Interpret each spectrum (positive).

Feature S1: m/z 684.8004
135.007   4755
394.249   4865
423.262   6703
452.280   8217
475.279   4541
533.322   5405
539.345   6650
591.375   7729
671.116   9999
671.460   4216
Unknown. Retention 11.9 min.

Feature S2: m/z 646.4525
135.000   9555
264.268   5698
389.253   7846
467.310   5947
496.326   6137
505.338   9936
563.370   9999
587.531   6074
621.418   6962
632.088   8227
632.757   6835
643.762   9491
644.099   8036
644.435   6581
No annotation. Retention 11.5 min.

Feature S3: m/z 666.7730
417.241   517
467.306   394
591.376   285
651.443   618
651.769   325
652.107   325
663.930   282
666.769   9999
No annotation. Retention 11.7 min.

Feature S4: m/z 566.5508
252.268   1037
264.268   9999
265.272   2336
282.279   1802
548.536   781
Cer 18:1;O2/18:0, C36H71NO3, [M+H]+; ceramide by its class-specific fragments. Double-bond positions are not determined. Retention 12.1 min.
Peak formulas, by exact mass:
  m/z 252.268 C17H34N+
  m/z 264.268 C18H34N+
  m/z 282.279 C18H36NO+

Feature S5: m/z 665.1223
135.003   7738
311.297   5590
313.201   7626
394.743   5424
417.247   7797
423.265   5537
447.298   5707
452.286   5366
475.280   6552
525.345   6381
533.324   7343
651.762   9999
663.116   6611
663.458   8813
Not annotated. Retention 11.7 min.

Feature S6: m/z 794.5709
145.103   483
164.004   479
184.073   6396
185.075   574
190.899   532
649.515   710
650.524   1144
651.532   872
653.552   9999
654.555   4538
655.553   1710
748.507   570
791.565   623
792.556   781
The ion is C45H81NO8P+. Likely class: Glycerophospholipids. Retention 10.8 min.
Peak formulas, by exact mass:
  m/z 184.073 C5H15NO4P+
  m/z 649.515 C36H74O7P+
  m/z 651.532 C36H76O7P+
  m/z 653.552 C43H73O4+

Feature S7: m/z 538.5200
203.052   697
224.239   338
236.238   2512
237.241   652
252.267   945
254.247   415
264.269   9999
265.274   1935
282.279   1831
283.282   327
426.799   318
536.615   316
Cer 18:1;O2/16:0, C34H67NO3, [M+H]+; ceramide by its class-specific fragments. Retention 11.4 min.
Peak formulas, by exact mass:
  m/z 236.238 C16H30N+
  m/z 254.247 C16H32NO+
  m/z 264.269 C18H34N+
  m/z 282.279 C18H36NO+

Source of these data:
Source given for the study: food metagenome
Mass spectrometer: maXis
Preparation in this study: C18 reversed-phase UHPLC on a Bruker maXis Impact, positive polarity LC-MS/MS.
Setting: food
Method: maXis Impact C18 RP-UHPLC positive mode
Material: grilled beef NY strip USDA prime Costco
Title: GFOP CMI workshop test data
MassIVE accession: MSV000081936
